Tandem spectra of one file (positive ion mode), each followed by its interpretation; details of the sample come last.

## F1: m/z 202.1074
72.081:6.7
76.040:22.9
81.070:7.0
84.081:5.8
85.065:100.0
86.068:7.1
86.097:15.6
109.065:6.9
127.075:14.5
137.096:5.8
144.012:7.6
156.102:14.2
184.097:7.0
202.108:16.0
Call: Composition C9H16NO4+; not identified further. Class: Carboxylic acids and derivatives. Estimated probability 1.00. Retention time: 1.5 min.
Fragment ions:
72.081 C4H10N+ (C5H6O4 lost)
76.040 C2H6NO2+ (C7H10O2 lost)
81.070 C6H9+ (C3H7NO4 lost)
84.081 C5H10N+ (C4H6O4 lost)
85.065 C5H9O+ (C4H7NO3 lost)
86.097 C5H12N+ (C4H4O4 lost)
109.065 C7H9O+ (C2H7NO3 lost)
127.075 C7H11O2+ (C2H5NO2 lost)
156.102 C8H14NO2+ (CH2O2 lost)
184.097 C9H14NO3+ (H2O lost)
202.108 C9H16NO4+ (precursor)

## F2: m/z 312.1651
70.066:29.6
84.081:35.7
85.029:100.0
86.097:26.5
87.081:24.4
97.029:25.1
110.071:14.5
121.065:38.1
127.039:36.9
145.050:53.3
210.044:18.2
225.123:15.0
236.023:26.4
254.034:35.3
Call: Composition C12H26NO8+; not identified further. Estimated probability 0.99. Retention time: 1.6 min.
Fragment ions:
85.029 C4H5O2+
87.081 C5H11O+
97.029 C5H5O2+
121.065 C8H9O+ (C4H17NO7 lost)
127.039 C6H7O3+ (C6H19NO5 lost)
145.050 C6H9O4+ (C6H17NO4 lost)

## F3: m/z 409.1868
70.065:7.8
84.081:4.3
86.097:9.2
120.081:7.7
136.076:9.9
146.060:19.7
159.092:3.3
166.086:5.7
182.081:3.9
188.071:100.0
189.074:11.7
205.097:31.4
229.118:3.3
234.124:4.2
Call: Composition C22H25N4O4+; not identified further. Class: Indoles and derivatives. Estimated probability 0.99. Retention time: 1.0 min.
Fragment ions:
70.065 C4H8N+
84.081 C5H10N+
86.097 C5H12N+
120.081 C8H10N+
136.076 C8H10NO+
146.060 C9H8NO+
166.086 C9H12NO2+
188.071 C11H10NO2+
205.097 C11H13N2O2+
234.124 C12H16N3O2+ (C10H9NO2 lost)
Chance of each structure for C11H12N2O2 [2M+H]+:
Tryptophan, NC(Cc1c[nH]c2ccccc12)C(=O)O 30%
other 70%

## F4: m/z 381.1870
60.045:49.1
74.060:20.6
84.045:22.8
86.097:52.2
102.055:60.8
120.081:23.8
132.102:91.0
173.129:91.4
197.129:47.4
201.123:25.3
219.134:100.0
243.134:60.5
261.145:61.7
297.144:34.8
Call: Likely formula C15H28N2O9 ([M+H]+, ion C15H29N2O9+). Class: Carboxylic acids and derivatives. Estimated probability 0.97. Retention time: 1.2 min.
Fragment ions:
60.045 C2H6NO+
74.060 C3H8NO+
84.045 C4H6NO+
86.097 C5H12N+
102.055 C4H8NO2+
120.081 C8H10N+
132.102 C6H14NO2+
173.129 C8H17N2O2+
197.129 C10H17N2O2+ (C5H12O7 lost)
201.123 C9H17N2O3+ (C6H12O6 lost)
219.134 C9H19N2O4+ (C6H10O5 lost)
243.134 C11H19N2O4+ (C4H10O5 lost)
261.145 C11H21N2O5+ (C4H8O4 lost)
297.144 C14H21N2O5+ (CH8O4 lost)

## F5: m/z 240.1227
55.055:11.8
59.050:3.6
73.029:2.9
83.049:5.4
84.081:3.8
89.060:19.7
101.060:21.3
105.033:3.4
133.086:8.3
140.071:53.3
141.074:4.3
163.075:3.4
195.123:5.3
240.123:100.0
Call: Composition C12H18NO4+; not identified further. Estimated probability 0.94. Retention time: 1.3 min.
Fragment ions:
55.055 C4H7+ (C8H11NO4 lost)
59.050 C3H7O+ (C9H11NO3 lost)
73.029 C3H5O2+ (C9H13NO2 lost)
83.049 C5H7O+ (C7H11NO3 lost)
84.081 C5H10N+ (C7H8O4 lost)
89.060 C4H9O2+ (C8H9NO2 lost)
101.060 C5H9O2+ (C7H9NO2 lost)
105.033 C7H5O+ (C5H13NO3 lost)
133.086 C6H13O3+ (C6H5NO lost)
140.071 C7H10NO2+ (C5H8O2 lost)
163.075 C10H11O2+ (C2H7NO2 lost)
240.123 C12H18NO4+ (precursor)

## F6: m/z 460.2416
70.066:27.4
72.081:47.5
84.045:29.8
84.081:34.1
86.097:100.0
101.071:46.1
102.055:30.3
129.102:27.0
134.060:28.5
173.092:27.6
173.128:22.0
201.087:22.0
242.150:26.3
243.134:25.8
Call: Likely formula C19H33N5O8 ([M+H]+, ion C19H34N5O8+). Estimated probability 0.91. Retention time: 1.4 min.
Fragment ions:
70.066 C4H8N+
72.081 C4H10N+
84.045 C4H6NO+
84.081 C5H10N+
86.097 C5H12N+
101.071 C4H9N2O+
102.055 C4H8NO2+
129.102 C6H13N2O+
134.060 C8H8NO+
173.092 C7H13N2O3+
173.128 C8H17N2O2+
201.087 C8H13N2O4+
242.150 C11H20N3O3+
243.134 C11H19N2O4+

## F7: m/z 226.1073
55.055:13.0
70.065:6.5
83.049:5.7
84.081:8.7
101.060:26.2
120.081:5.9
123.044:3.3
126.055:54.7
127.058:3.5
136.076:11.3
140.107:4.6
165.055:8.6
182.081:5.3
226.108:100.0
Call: Likely formula C11H15NO4 ([M+H]+, ion C11H16NO4+). Estimated probability 0.90. Retention time: 1.0 min.
Fragment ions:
55.055 C4H7+ (C7H9NO4 lost)
70.065 C4H8N+ (C7H8O4 lost)
83.049 C5H7O+ (C6H9NO3 lost)
84.081 C5H10N+ (C6H6O4 lost)
101.060 C5H9O2+ (C6H7NO2 lost)
120.081 C8H10N+ (C3H6O4 lost)
123.044 C7H7O2+ (C4H9NO2 lost)
126.055 C6H8NO2+ (C5H8O2 lost)
136.076 C8H10NO+ (C3H6O3 lost)
140.107 C8H14NO+ (C3H2O3 lost)
165.055 C9H9O3+ (C2H7NO lost)
182.081 C9H12NO3+ (C2H4O lost)
226.108 C11H16NO4+ (precursor)
Chance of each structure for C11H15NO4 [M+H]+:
5-(3-hydroxy-2-methyl-4-oxo-1-pyridinyl)pentanoic acid, Cc1c(O)c(=O)ccn1CCCCC(=O)O 4%
Cc1cc(O)cc(=O)n1CCCCC(=O)O (in silico) 4%
4-(3,4-dimethyl-2,5-dioxopyrrol-1-yl)pentanoic acid, CC1=C(C)C(=O)N(C(C)CCC(=O)O)C1=O 3%
other 89%

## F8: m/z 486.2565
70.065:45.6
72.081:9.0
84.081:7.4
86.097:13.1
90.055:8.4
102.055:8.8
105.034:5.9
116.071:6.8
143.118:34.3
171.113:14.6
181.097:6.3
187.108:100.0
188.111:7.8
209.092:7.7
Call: Composition C21H36N5O8+; not identified further. Estimated probability 0.99. Retention time: 1.6 min.
Fragment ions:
70.065 C4H8N+
72.081 C4H10N+
84.081 C5H10N+
86.097 C5H12N+
90.055 C3H8NO2+
102.055 C4H8NO2+
105.034 C7H5O+
116.071 C5H10NO2+
143.118 C7H15N2O+
171.113 C8H15N2O2+
181.097 C9H13N2O2+
187.108 C8H15N2O3+
209.092 C10H13N2O3+

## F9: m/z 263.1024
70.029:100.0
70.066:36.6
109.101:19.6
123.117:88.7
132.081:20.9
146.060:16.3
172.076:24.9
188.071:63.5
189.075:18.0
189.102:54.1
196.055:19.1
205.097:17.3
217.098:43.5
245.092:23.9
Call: Likely formula C13H14N2O4 ([M+H]+, ion C13H15N2O4+). Estimated probability 0.70. Retention time: 1.6 min.
Fragment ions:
70.029 C3H4NO+ (C10H11NO3 lost)
70.066 C4H8N+ (C9H7NO4 lost)
132.081 C9H10N+ (C4H5NO4 lost)
146.060 C9H8NO+ (C4H7NO3 lost)
172.076 C11H10NO+ (C2H5NO3 lost)
188.071 C11H10NO2+ (C2H5NO2 lost)
189.102 C11H13N2O+ (C2H2O3 lost)
205.097 C11H13N2O2+ (C2H2O2 lost)
217.098 C12H13N2O2+ (CH2O2 lost)
245.092 C13H13N2O3+ (H2O lost)

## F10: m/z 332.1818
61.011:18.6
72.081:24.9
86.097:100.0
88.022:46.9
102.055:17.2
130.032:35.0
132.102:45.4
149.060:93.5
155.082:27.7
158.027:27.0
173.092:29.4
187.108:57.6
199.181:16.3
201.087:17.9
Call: Likely formula C14H25N3O6 ([M+H]+, ion C14H26N3O6+). Estimated probability 0.96. Retention time: 1.2 min.
Fragment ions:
72.081 C4H10N+
86.097 C5H12N+
102.055 C4H8NO2+
132.102 C6H14NO2+
149.060 C9H9O2+ (C5H17N3O4 lost)
155.082 C7H11N2O2+ (C7H15NO4 lost)
173.092 C7H13N2O3+ (C7H13NO3 lost)
187.108 C8H15N2O3+ (C6H11NO3 lost)
199.181 C11H23N2O+ (C3H3NO5 lost)
201.087 C8H13N2O4+ (C6H13NO2 lost)

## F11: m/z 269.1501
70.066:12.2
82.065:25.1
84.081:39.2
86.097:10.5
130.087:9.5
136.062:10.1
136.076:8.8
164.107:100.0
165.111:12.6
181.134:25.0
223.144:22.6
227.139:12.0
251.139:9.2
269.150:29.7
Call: Composition C13H21N2O4+; not identified further. Class: Carboxylic acids and derivatives. Estimated probability 1.00. Retention time: 1.3 min.
Fragment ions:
70.066 C4H8N+ (C9H13NO4 lost)
82.065 C5H8N+ (C8H13NO4 lost)
84.081 C5H10N+ (C8H11NO4 lost)
86.097 C5H12N+ (C8H9NO4 lost)
130.087 C6H12NO2+ (C7H9NO2 lost)
136.076 C8H10NO+ (C5H11NO3 lost)
164.107 C10H14NO+ (C3H7NO3 lost)
181.134 C10H17N2O+ (C3H4O3 lost)
223.144 C12H19N2O2+ (CH2O2 lost)
227.139 C11H19N2O3+ (C2H2O lost)
251.139 C13H19N2O3+ (H2O lost)
269.150 C13H21N2O4+ (precursor)

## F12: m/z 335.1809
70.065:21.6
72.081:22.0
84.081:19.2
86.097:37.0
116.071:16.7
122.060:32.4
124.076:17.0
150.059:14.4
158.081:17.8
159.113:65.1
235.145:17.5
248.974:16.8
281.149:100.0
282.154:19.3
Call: Likely formula C14H26N2O7 ([M+H]+, ion C14H27N2O7+). Estimated probability 0.73. Retention time: 1.0 min.
Fragment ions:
70.065 C4H8N+
72.081 C4H10N+
84.081 C5H10N+
86.097 C5H12N+
116.071 C5H10NO2+
122.060 C7H8NO+
124.076 C7H10NO+
158.081 C7H12NO3+ (C7H15NO4 lost)
159.113 C7H15N2O2+ (C7H12O5 lost)
235.145 C13H19N2O2+ (CH8O5 lost)
281.149 C14H21N2O4+ (3 H2O lost)

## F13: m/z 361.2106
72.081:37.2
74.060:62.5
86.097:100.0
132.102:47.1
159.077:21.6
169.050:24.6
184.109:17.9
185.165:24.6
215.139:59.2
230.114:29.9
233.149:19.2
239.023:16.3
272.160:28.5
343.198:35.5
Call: Likely formula C15H28N4O6 ([M+H]+, ion C15H29N4O6+). Estimated probability 0.95. Retention time: 1.0 min.
Fragment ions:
72.081 C4H10N+
74.060 C3H8NO+
86.097 C5H12N+
132.102 C6H14NO2+
159.077 C6H11N2O3+
169.050 C8H9O4+ (C7H20N4O2 lost)
184.109 C8H14N3O2+ (C7H15NO4 lost)
185.165 C10H21N2O+ (C5H8N2O5 lost)
215.139 C10H19N2O3+ (C5H10N2O3 lost)
230.114 C9H16N3O4+ (C6H13NO2 lost)
233.149 C10H21N2O4+ (C5H8N2O2 lost)
272.160 C12H22N3O4+ (C3H7NO2 lost)
343.198 C15H27N4O5+ (H2O lost)

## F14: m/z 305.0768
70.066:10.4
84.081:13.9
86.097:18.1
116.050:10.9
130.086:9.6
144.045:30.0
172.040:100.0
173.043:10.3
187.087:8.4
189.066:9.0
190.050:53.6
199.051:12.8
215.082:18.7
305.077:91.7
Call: Likely formula C14H12N2O6 ([M+H]+, ion C14H13N2O6+). Class: Carboxylic acids and derivatives. Estimated probability 0.98. Retention time: 1.6 min.
Fragment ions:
70.066 C4H8N+
116.050 C8H6N+ (C6H7NO6 lost)
144.045 C9H6NO+ (C5H7NO5 lost)
172.040 C10H6NO2+ (C4H7NO4 lost)
187.087 C11H11N2O+ (C3H2O5 lost)
189.066 C10H9N2O2+ (C4H4O4 lost)
190.050 C10H8NO3+ (C4H5NO3 lost)
199.051 C11H7N2O2+ (C3H6O4 lost)
215.082 C12H11N2O2+ (C2H2O4 lost)
305.077 C14H13N2O6+ (precursor)
Chance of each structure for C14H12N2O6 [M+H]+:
2-(2-oxo-1,2-dihydroquinoline-4-carboxamido)succinic acid, O=C(O)CC(NC(=O)c1cc(O)nc2ccccc12)C(=O)O 17%
other 83%

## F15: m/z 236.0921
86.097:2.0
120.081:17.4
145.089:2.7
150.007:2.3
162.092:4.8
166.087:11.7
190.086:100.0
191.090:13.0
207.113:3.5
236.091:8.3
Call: Likely formula C12H13NO4 ([M+H]+, ion C12H14NO4+). Class: Carboxylic acids and derivatives. Estimated probability 0.97. Retention time: 1.2 min.
Fragment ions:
120.081 C8H10N+ (C4H4O4 lost)
162.092 C10H12NO+ (C2H2O3 lost)
166.087 C9H12NO2+ (C3H2O2 lost)
190.086 C11H12NO2+ (CH2O2 lost)
236.091 C12H14NO4+ (precursor)
Chance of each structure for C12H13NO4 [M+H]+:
2-(2-oxopropanoylamino)-3-phenylpropanoic acid, CC(=O)C(=O)NC(Cc1ccccc1)C(=O)O 30%
2-[[(2S)-oxirane-2-carbonyl]amino]-3-phenylpropanoic acid, O=C(O)C(Cc1ccccc1)NC(=O)C1CO1 9%
other 61%

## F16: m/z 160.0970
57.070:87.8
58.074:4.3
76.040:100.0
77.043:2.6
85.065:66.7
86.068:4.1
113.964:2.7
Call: Composition C7H14NO3+; not identified further. Class: Carboxylic acids and derivatives. Estimated probability 1.00. Retention time: 1.2 min.
Fragment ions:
57.070 C4H9+ (C3H5NO3 lost)
76.040 C2H6NO2+ (C5H8O lost)
85.065 C5H9O+ (C2H5NO2 lost)

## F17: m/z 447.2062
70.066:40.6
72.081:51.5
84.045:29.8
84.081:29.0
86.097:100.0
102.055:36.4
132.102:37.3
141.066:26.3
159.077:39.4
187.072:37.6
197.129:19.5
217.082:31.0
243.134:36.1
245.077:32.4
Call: Likely formula C18H30N4O9 ([M+H]+, ion C18H31N4O9+). Class: Polypeptides. Estimated probability 0.91. Retention time: 1.5 min.
Fragment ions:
70.066 C4H8N+
72.081 C4H10N+
84.045 C4H6NO+
84.081 C5H10N+
86.097 C5H12N+
102.055 C4H8NO2+
132.102 C6H14NO2+
141.066 C6H9N2O2+
159.077 C6H11N2O3+
187.072 C7H11N2O4+
197.129 C10H17N2O2+
217.082 C8H13N2O5+
243.134 C11H19N2O4+
245.077 C9H13N2O6+

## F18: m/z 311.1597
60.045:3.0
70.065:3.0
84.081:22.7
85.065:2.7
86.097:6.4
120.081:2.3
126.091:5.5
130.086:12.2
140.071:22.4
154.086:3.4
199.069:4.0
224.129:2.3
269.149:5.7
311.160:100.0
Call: Likely formula C15H22N2O5 ([M+H]+, ion C15H23N2O5+). Class: Carboxylic acids and derivatives. Estimated probability 0.96. Retention time: 1.1 min.
Fragment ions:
60.045 C2H6NO+
70.065 C4H8N+
84.081 C5H10N+
85.065 C5H9O+
86.097 C5H12N+
120.081 C8H10N+ (C7H13NO5 lost)
126.091 C7H12NO+ (C8H11NO4 lost)
130.086 C6H12NO2+ (C9H11NO3 lost)
140.071 C7H10NO2+ (C8H13NO3 lost)
154.086 C8H12NO2+ (C7H11NO3 lost)
224.129 C12H18NO3+ (C3H5NO2 lost)
269.149 C13H21N2O4+ (C2H2O lost)
311.160 C15H23N2O5+ (precursor)
Chance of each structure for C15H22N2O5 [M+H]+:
COc1cn(CCCCC(NC(C)=O)C(=O)O)c(C)cc1=O (in silico) 7%
CCc1c(O)c(=O)ccn1CCCCC(NC(C)=O)C(=O)O (in silico) 3%
other 90%

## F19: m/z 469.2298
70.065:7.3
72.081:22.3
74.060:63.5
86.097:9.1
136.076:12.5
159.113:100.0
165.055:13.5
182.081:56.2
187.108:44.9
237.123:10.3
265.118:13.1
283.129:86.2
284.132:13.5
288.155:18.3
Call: Likely formula C21H32N4O8 ([M+H]+, ion C21H33N4O8+). Class: Polypeptides. Estimated probability 0.98. Retention time: 1.7 min.
Fragment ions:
70.065 C4H8N+
72.081 C4H10N+
74.060 C3H8NO+
86.097 C5H12N+
136.076 C8H10NO+
159.113 C7H15N2O2+
165.055 C9H9O3+
182.081 C9H12NO3+
187.108 C8H15N2O3+
237.123 C12H17N2O3+
265.118 C13H17N2O4+
283.129 C13H19N2O5+ (C8H14N2O3 lost)
288.155 C12H22N3O5+ (C9H11NO3 lost)
Chance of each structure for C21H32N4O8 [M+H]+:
CC(C)C(NC(=O)C(N)CO)C(=O)NC(C(=O)NC(Cc1ccc(O)cc1)C(=O)O)C(C)O (in silico) 19%
other 81%

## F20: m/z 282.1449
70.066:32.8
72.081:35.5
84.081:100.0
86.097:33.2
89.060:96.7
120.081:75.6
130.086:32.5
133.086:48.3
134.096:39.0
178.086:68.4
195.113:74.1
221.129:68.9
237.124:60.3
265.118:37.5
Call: Likely formula C13H19N3O4 ([M+H]+, ion C13H20N3O4+). Estimated probability 0.79. Retention time: 1.7 min.
Fragment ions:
70.066 C4H8N+
72.081 C4H10N+
84.081 C5H10N+ (C8H10N2O4 lost)
86.097 C5H12N+ (C8H8N2O4 lost)
89.060 C4H9O2+ (C9H11N3O2 lost)
120.081 C8H10N+ (C5H10N2O4 lost)
130.086 C6H12NO2+ (C7H8N2O2 lost)
133.086 C6H13O3+ (C7H7N3O lost)
134.096 C9H12N+ (C4H8N2O4 lost)
178.086 C10H12NO2+ (C3H8N2O2 lost)
195.113 C10H15N2O2+ (C3H5NO2 lost)
221.129 C12H17N2O2+ (CH3NO2 lost)
237.124 C12H17N2O3+ (CH3NO lost)
265.118 C13H17N2O4+ (NH3 lost)

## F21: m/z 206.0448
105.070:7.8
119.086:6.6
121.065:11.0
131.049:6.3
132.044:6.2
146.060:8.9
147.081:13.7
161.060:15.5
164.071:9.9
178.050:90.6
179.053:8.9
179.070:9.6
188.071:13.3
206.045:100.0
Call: Composition C10H8NO4+; not identified further. Estimated probability 1.00. Retention time: 1.6 min.
Fragment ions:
131.049 C9H7O+ (CHNO3 lost)
132.044 C8H6NO+ (C2H2O3 lost)
178.050 C9H8NO3+ (CO lost)
206.045 C10H8NO4+ (precursor)
Chance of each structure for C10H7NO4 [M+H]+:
xanthurenic acid, O=C(O)c1cc(O)c2cccc(O)c2n1 26%
other 74%

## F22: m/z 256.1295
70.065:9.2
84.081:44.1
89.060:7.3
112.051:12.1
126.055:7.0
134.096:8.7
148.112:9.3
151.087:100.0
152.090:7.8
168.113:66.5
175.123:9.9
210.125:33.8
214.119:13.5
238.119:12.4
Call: Likely formula C11H17N3O4 ([M+H]+, ion C11H18N3O4+). Estimated probability 0.81. Retention time: 1.0 min.
Fragment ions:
70.065 C4H8N+ (C7H10N2O4 lost)
84.081 C5H10N+ (C6H8N2O4 lost)
89.060 C4H9O2+ (C7H9N3O2 lost)
112.051 C4H6N3O+ (C7H12O3 lost)
126.055 C6H8NO2+ (C5H10N2O2 lost)
134.096 C9H12N+ (C2H6N2O4 lost)
148.112 C10H14N+ (CH4N2O4 lost)
151.087 C8H11N2O+ (C3H7NO3 lost)
168.113 C8H14N3O+ (C3H4O3 lost)
210.125 C10H16N3O2+ (CH2O2 lost)
214.119 C9H16N3O3+ (C2H2O lost)
238.119 C11H16N3O3+ (H2O lost)
Chance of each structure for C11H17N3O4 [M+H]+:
CC(=O)NC(CCCCNC(=O)CC#N)C(=O)O (in silico) 21%
other 79%

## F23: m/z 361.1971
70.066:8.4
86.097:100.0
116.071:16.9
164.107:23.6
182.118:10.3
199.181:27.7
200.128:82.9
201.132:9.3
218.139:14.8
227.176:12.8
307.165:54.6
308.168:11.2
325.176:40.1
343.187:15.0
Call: Likely formula C16H28N2O7 ([M+H]+, ion C16H29N2O7+). Class: Carboxylic acids and derivatives. Estimated probability 0.90. Retention time: 1.5 min.
Fragment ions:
70.066 C4H8N+
86.097 C5H12N+
116.071 C5H10NO2+
164.107 C10H14NO+ (C6H15NO6 lost)
182.118 C10H16NO2+ (C6H13NO5 lost)
199.181 C11H23N2O+ (C5H6O6 lost)
200.128 C10H18NO3+ (C6H11NO4 lost)
218.139 C10H20NO4+ (C6H9NO3 lost)
227.176 C12H23N2O2+ (C4H6O5 lost)
307.165 C16H23N2O4+ (3 H2O lost)
325.176 C16H25N2O5+ (2 H2O lost)
343.187 C16H27N2O6+ (H2O lost)

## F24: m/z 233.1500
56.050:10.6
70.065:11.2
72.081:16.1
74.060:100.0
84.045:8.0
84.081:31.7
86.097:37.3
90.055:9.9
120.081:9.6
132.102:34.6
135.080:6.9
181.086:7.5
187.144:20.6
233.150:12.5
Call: Composition C10H21N2O4+; not identified further. Class: Carboxylic acids and derivatives. Estimated probability 1.00. Retention time: 1.5 min.
Fragment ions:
56.050 C3H6N+ (C7H15NO4 lost)
70.065 C4H8N+ (C6H13NO4 lost)
72.081 C4H10N+ (C6H11NO4 lost)
74.060 C3H8NO+ (C7H13NO3 lost)
84.045 C4H6NO+ (C6H15NO3 lost)
84.081 C5H10N+ (C5H11NO4 lost)
86.097 C5H12N+ (C5H9NO4 lost)
90.055 C3H8NO2+ (C7H13NO2 lost)
120.081 C8H10N+ (C2H11NO4 lost)
132.102 C6H14NO2+ (C4H7NO2 lost)
135.080 C9H11O+ (CH10N2O3 lost)
187.144 C9H19N2O2+ (CH2O2 lost)
233.150 C10H21N2O4+ (precursor)

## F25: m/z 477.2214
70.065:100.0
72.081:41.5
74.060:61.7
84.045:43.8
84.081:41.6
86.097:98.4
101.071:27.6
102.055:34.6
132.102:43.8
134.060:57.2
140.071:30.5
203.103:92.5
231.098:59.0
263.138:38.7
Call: Likely formula C19H32N4O10 ([M+H]+, ion C19H33N4O10+). Class: Polypeptides. Estimated probability 0.95. Retention time: 1.4 min.
Fragment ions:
70.065 C4H8N+
72.081 C4H10N+
74.060 C3H8NO+
84.045 C4H6NO+
84.081 C5H10N+
86.097 C5H12N+
101.071 C4H9N2O+
102.055 C4H8NO2+
132.102 C6H14NO2+
134.060 C8H8NO+
140.071 C7H10NO2+
203.103 C8H15N2O4+
231.098 C9H15N2O5+
263.138 C14H19N2O3+

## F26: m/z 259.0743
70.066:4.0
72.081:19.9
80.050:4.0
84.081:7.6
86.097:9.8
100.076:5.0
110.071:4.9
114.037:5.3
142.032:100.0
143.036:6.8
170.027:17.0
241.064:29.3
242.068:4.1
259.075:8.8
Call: Likely formula C10H14N2O4S ([M+H]+, ion C10H15N2O4S+). Class: Carboxylic acids and derivatives. Estimated probability 0.93. Retention time: 1.4 min.
Fragment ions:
72.081 C4H10N+ (C6H5NO4S lost)
84.081 C5H10N+ (C5H5NO4S lost)
86.097 C5H12N+ (C5H3NO4S lost)
100.076 C5H10NO+ (C5H5NO3S lost)
114.037 C5H8NS+ (C5H7NO4 lost)
142.032 C6H8NOS+ (C4H7NO3 lost)
170.027 C7H8NO2S+ (C3H7NO2 lost)
241.064 C10H13N2O3S+ (H2O lost)
259.075 C10H15N2O4S+ (precursor)

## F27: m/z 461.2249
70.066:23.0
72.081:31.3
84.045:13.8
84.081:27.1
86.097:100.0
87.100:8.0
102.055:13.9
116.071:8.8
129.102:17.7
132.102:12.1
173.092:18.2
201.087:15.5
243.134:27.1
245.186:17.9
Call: Likely formula C19H32N4O9 ([M+H]+, ion C19H33N4O9+). Class: Polypeptides. Estimated probability 0.93. Retention time: 1.6 min.
Fragment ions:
70.066 C4H8N+
72.081 C4H10N+
84.045 C4H6NO+
84.081 C5H10N+
86.097 C5H12N+
102.055 C4H8NO2+
116.071 C5H10NO2+
129.102 C6H13N2O+
132.102 C6H14NO2+
173.092 C7H13N2O3+
201.087 C8H13N2O4+
243.134 C11H19N2O4+
245.186 C12H25N2O3+

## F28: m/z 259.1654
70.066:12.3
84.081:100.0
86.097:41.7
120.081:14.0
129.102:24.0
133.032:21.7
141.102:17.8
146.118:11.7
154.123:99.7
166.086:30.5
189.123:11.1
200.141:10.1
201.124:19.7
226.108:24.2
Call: Likely formula C12H22N2O4 ([M+H]+, ion C12H23N2O4+). Estimated probability 0.94. Retention time: 1.7 min.
Fragment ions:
70.066 C4H8N+ (C8H15NO4 lost)
84.081 C5H10N+ (C7H13NO4 lost)
86.097 C5H12N+ (C7H11NO4 lost)
120.081 C8H10N+ (C4H13NO4 lost)
129.102 C6H13N2O+ (C6H10O3 lost)
141.102 C7H13N2O+ (C5H10O3 lost)
146.118 C7H16NO2+ (C5H7NO2 lost)
154.123 C9H16NO+ (C3H7NO3 lost)
166.086 C9H12NO2+ (C3H11NO2 lost)
189.123 C8H17N2O3+ (C4H6O lost)
201.124 C9H17N2O3+ (C3H6O lost)

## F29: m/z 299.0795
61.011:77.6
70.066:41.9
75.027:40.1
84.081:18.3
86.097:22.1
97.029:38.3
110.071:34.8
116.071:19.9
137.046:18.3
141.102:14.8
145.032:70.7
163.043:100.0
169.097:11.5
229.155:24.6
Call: [M+H]+ of C11H14N4O4S. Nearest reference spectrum 5'-Methylthioinosine, CSCC1OC(n2cnc3c(=O)nc[nH]c32)C(O)C1O; the fit is partial, so an isomer is as likely. Belongs to Nucleosides, nucleotides, and analogues / 5-deoxyribonucleosides. Retention time: 1.5 min.
Fragment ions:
61.011 C2H5S+
75.027 C3H7S+
97.029 C5H5O2+
137.046 C5H5N4O+ (C6H10O3S lost)
145.032 C6H9O2S+ (C5H6N4O2 lost)
163.043 C6H11O3S+ (C5H4N4O lost)

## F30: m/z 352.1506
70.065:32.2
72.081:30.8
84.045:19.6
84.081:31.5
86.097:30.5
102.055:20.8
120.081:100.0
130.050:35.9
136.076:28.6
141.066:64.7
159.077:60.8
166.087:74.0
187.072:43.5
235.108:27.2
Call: Level 3: related to the [M+H]+ ion of Glu-Val-Phe, CC(C)C(NC(=O)C(N)CCC(=O)O)C(=O)NC(Cc1ccccc1)C(=O)O, with -C3H6 (-42.0470 Da). (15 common, 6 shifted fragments) Formula C16H21N3O6, [M+H]+. Treat the relationship as a lead only. Retention time: 1.5 min.
Fragment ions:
70.065 C4H8N+
72.081 C4H10N+
84.045 C4H6NO+
84.081 C5H10N+
86.097 C5H12N+
102.055 C4H8NO2+
120.081 C8H10N+
130.050 C5H8NO3+
136.076 C8H10NO+
141.066 C6H9N2O2+
159.077 C6H11N2O3+ (C10H11NO3 lost)
166.087 C9H12NO2+ (C7H10N2O4 lost)
187.072 C7H11N2O4+ (C9H11NO2 lost)

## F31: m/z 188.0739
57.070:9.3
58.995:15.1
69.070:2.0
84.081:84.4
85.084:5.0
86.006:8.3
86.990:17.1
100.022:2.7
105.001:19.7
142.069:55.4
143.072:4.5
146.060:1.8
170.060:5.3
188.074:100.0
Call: Composition C8H14NO2S+; not identified further. Class: Carboxylic acids and derivatives. Estimated probability 0.98. Retention time: 1.6 min.
Fragment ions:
57.070 C4H9+ (C4H5NO2S lost)
58.995 C2H3S+ (C6H11NO2 lost)
84.081 C5H10N+ (C3H4O2S lost)
86.006 C3H4NS+ (C5H10O2 lost)
86.990 C3H3OS+ (C5H11NO lost)
105.001 C3H5O2S+ (C5H9N lost)
142.069 C7H12NS+ (CH2O2 lost)
188.074 C8H14NO2S+ (precursor)

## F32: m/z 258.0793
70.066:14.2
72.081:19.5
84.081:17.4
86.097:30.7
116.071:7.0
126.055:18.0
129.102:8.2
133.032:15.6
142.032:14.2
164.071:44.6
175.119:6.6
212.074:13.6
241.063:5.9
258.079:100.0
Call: Likely formula C11H15NO4S ([M+H]+, ion C11H16NO4S+). Class: Carboxylic acids and derivatives. Estimated probability 0.94. Retention time: 1.5 min.
Fragment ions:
70.066 C4H8N+ (C7H8O4S lost)
72.081 C4H10N+ (C7H6O4S lost)
84.081 C5H10N+ (C6H6O4S lost)
86.097 C5H12N+ (C6H4O4S lost)
116.071 C5H10NO2+ (C6H6O2S lost)
126.055 C6H8NO2+ (C5H8O2S lost)
133.032 C5H9O2S+ (C6H7NO2 lost)
142.032 C6H8NOS+ (C5H8O3 lost)
164.071 C9H10NO2+ (C2H6O2S lost)
212.074 C10H14NO2S+ (CH2O2 lost)
258.079 C11H16NO4S+ (precursor)
Chance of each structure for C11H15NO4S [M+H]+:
CSCCC(C(=O)O)n1c(C)cc(O)cc1=O 9%
CSCCC(C(=O)O)n1ccc(=O)c(O)c1C 7%
other 84%

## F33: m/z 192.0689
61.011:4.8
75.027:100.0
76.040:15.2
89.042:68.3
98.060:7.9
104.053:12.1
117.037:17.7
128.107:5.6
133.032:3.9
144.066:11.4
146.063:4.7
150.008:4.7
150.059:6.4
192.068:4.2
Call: Likely formula C7H13NO3S ([M+H]+, ion C7H14NO3S+). Class: Carboxylic acids and derivatives. Estimated probability 0.98. Retention time: 1.2 min.
Fragment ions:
61.011 C2H5S+ (C5H9NO3 lost)
75.027 C3H7S+ (C4H7NO3 lost)
76.040 C2H6NO2+ (C5H8OS lost)
89.042 C4H9S+ (C3H5NO3 lost)
98.060 C5H8NO+ (C2H6O2S lost)
104.053 C4H10NS+ (C3H4O3 lost)
117.037 C5H9OS+ (C2H5NO2 lost)
128.107 C7H14NO+ (O2S lost)
144.066 C6H10NO3+ (CH4S lost)
146.063 C6H12NOS+ (CH2O2 lost)
150.059 C5H12NO2S+ (C2H2O lost)
192.068 C7H14NO3S+ (precursor)

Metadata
Sample origin: Mus musculus
MS platform: QExactive
Preparation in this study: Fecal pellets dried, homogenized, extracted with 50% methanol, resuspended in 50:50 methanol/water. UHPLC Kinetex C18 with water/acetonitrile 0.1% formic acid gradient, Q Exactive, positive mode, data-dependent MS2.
Material: feces
Time: 1 week
Strain: DBA/2J
Study: Mouse Paroxetine administration
Repository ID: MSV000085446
